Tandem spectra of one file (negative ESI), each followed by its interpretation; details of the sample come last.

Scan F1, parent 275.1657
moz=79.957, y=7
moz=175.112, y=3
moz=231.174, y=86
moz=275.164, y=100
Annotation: Ion C17H23O3-, likely [M-H]- of C17H24O3; structure open. RT = 604 s CE 35.
Chance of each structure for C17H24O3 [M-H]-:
- 0.46 3,5-Di-tert-butyl-4-hydroxycinnamic acid, (E)-, CC(C)(C)c1cc(C=CC(=O)O)cc(C(C)(C)C)c1O
- 0.04 CC(C(=O)O)=C1C=C(C(C)(C)C)C(=O)C(C(C)(C)C)=C1
- 0.50 other
Fragment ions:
- 231.174 C16H23O- (loss of CO2)
- 275.164 C17H23O3- precursor

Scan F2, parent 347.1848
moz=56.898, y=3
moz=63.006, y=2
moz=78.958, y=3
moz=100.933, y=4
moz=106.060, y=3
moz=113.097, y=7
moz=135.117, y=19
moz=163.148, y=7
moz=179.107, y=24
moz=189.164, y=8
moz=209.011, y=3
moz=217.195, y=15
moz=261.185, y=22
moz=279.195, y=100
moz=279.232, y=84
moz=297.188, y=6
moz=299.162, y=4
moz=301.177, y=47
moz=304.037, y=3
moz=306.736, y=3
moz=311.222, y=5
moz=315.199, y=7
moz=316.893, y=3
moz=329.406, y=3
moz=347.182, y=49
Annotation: Composition C18H28NaO5-; not identified further. Likely class: Fatty Acyls. Another ion of the same compound would help confirm this. RT = 605 s CE 35.
Fragment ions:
- 113.097 C7H13O-
- 135.117 C10H15-
- 163.148 C12H19-
- 179.107 C11H15O2-
- 189.164 C14H21-
- 217.195 C16H25-
- 261.185 C17H25O2- (loss of CH3NaO3)
- 279.195 C17H27O3- (loss of CHNaO2)
- 299.162 C17H24NaO3- (loss of CH4O2)
- 301.177 C17H26NaO3- (loss of CH2O2)
- 347.182 C18H28NaO5- precursor

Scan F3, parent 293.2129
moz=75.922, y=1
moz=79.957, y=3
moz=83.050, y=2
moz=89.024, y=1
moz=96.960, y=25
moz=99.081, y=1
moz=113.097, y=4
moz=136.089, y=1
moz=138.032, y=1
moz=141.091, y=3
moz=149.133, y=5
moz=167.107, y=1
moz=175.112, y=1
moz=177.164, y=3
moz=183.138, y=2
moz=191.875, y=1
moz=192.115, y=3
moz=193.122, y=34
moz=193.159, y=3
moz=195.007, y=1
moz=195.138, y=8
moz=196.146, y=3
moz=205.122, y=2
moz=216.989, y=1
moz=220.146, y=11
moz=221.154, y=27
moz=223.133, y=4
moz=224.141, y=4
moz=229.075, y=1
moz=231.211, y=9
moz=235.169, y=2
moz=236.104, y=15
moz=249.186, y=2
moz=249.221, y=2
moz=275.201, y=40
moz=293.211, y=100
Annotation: Ion C18H29O3-, likely [M-H]- of C18H30O3; structure open. RT = 614 s CE 35.
Fragment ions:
- 83.050 C5H7O-
- 113.097 C7H13O-
- 141.091 C8H13O2-
- 149.133 C11H17-
- 177.164 C13H21-
- 183.138 C11H19O2-
- 193.122 C12H17O2-
- 193.159 C13H21O-
- 195.138 C12H19O2- (loss of C6H10O)
- 205.122 C13H17O2- (loss of C5H12O)
- 220.146 C14H20O2-•
- 221.154 C14H21O2- (loss of C4H8O)
- 223.133 C13H19O3- (loss of C5H10)
- 224.141 C13H20O3-•
- 231.211 C17H27- (loss of CH2O3)
- 249.186 C16H25O2- (loss of C2H4O)
- 249.221 C17H29O- (loss of CO2)
- 275.201 C18H27O2- (loss of H2O)
- 293.211 C18H29O3- precursor

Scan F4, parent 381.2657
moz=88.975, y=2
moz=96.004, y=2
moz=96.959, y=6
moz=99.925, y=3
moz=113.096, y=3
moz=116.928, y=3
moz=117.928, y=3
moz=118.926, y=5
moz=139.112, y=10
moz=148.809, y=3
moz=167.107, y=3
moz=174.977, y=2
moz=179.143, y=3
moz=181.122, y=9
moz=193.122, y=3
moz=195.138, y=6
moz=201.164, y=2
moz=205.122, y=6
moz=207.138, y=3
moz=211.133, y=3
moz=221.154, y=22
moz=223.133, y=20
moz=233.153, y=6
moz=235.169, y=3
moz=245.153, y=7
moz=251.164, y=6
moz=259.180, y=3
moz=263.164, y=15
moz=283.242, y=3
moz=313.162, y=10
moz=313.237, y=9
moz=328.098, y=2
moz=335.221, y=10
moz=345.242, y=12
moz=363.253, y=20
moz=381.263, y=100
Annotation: Ion C22H37O5-, likely [M-H]- of C22H38O5; structure open. RT = 601 s CE 35.
Fragment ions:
- 113.096 C7H13O-
- 139.112 C9H15O-
- 167.107 C10H15O2-
- 179.143 C12H19O-
- 181.122 C11H17O2-
- 193.122 C12H17O2-
- 195.138 C12H19O2-
- 201.164 C15H21-
- 205.122 C13H17O2-
- 207.138 C13H19O2-
- 211.133 C12H19O3-
- 221.154 C14H21O2-
- 223.133 C13H19O3-
- 233.153 C15H21O2-
- 235.169 C15H23O2-
- 251.164 C15H23O3-
- 263.164 C16H23O3-
- 283.242 C21H31- (loss of CH6O5)
- 313.237 C18H33O4- (loss of C4H4O)
- 335.221 C20H31O4- (loss of C2H6O)
- 345.242 C22H33O3- (loss of 2 H2O)
- 363.253 C22H35O4- (loss of H2O)
- 381.263 C22H37O5- precursor

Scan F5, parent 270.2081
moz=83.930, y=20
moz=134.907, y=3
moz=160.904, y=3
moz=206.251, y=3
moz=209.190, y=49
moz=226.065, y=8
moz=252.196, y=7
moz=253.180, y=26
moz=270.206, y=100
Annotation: Ion C15H28NO3-, likely [M-H]- of C15H29NO3; structure open. Likely class: Fatty Acyls. RT = 586 s CE 35.
Chance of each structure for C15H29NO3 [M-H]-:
- 0.20 15-amino-15-oxopentadecanoic acid, NC(=O)CCCCCCCCCCCCCC(=O)O (in silico)
- 0.80 other
Fragment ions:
- 209.190 C14H25O- (loss of CH3NO2)
- 252.196 C15H26NO2- (loss of H2O)
- 253.180 C15H25O3- (loss of NH3)
- 270.206 C15H28NO3- precursor

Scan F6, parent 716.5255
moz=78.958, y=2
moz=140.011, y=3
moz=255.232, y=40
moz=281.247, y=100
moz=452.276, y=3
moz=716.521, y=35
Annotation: Level 3: PE 16:0_18:1 | C39H76NO8P | [M-H]-. RT = 635 s CE 35.
Fragment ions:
- 255.232 C16H31O2-
- 281.247 C18H33O2-
- 716.521 C39H75NO8P- precursor

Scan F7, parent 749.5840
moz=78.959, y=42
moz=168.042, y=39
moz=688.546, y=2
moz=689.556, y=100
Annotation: Lipid: SM 34:0;O2 (C39H81N2O6P, [M+HCOO]-). RT = 619 s CE 35.
Fragment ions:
- 78.959 O3P-
- 168.042 C4H11NO4P-
- 689.556 C38H78N2O6P- (loss of C2H4O2)

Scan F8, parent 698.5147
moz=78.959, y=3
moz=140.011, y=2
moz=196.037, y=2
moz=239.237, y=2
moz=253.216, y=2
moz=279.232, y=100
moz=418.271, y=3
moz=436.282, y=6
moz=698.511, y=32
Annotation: Ion C39H73NO7P-, likely [M-H]- of C39H74NO7P; structure open. Likely class: Glycerophospholipids. RT = 621 s CE 35.
Fragment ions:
- 279.232 C18H31O2-
- 436.282 C21H43NO6P-
- 698.511 C39H73NO7P- precursor

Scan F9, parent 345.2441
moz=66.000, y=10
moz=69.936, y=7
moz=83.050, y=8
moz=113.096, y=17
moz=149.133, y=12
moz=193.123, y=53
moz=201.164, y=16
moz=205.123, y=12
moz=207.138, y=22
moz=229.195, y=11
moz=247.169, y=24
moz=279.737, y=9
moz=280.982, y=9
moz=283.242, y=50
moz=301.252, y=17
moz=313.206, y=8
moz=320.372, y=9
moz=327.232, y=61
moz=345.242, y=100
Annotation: Lipid FA 22:5;O (C22H34O3, [M-H]-); chains and positions are not fixed. RT = 643 s CE 35.
Fragment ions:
- 83.050 C5H7O-
- 113.096 C7H13O-
- 149.133 C11H17-
- 193.123 C12H17O2-
- 201.164 C15H21-
- 205.123 C13H17O2-
- 207.138 C13H19O2-
- 229.195 C17H25-
- 247.169 C16H23O2- (loss of C6H10O)
- 283.242 C21H31- (loss of CH2O3)
- 301.252 C21H33O- (loss of CO2)
- 327.232 C22H31O2- (loss of H2O)
- 345.242 C22H33O3- precursor

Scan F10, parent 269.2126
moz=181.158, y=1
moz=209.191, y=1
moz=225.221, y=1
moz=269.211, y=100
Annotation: Composition C16H29O3-; not identified further. May be an in-source fragment. RT = 619 s CE 35.
Fragment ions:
- 181.158 C12H21O- (loss of C4H8O2)
- 209.191 C14H25O- (loss of C2H4O2)
- 225.221 C15H29O- (loss of CO2)
- 269.211 C16H29O3- precursor

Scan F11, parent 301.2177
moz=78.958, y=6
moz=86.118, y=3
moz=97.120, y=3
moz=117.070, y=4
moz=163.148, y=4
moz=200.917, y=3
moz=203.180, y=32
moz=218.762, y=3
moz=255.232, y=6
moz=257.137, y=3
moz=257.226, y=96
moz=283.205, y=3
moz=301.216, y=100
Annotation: Composition C20H29O2-; not identified further. Likely class: Fatty Acyls. May be an in-source fragment. RT = 627 s CE 35.
Fragment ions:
- 117.070 C9H9-
- 203.180 C15H23- (loss of C5H6O2)
- 257.226 C19H29- (loss of CO2)
- 301.216 C20H29O2- precursor

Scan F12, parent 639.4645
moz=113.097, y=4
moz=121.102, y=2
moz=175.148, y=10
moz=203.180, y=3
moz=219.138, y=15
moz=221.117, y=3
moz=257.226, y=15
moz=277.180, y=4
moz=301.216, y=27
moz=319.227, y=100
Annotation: Composition C40H63O6-; not identified further. RT = 629 s CE 35.
Fragment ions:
- 175.148 C13H19-
- 219.138 C14H19O2-
- 257.226 C19H29-
- 301.216 C20H29O2-
- 319.227 C20H31O3-

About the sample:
Organism: Homo sapiens
MS platform: Thermo Fusion Tribrid Orbitrap
Study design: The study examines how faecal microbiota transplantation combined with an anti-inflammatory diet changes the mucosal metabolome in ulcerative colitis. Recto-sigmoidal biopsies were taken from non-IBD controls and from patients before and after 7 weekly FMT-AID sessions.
Clinical group: ulcerative colitis
Material: colon biopsy
Treatment: after FMT-AID
This injection: sample source: Biopsy; factor: Post-FMT
Study: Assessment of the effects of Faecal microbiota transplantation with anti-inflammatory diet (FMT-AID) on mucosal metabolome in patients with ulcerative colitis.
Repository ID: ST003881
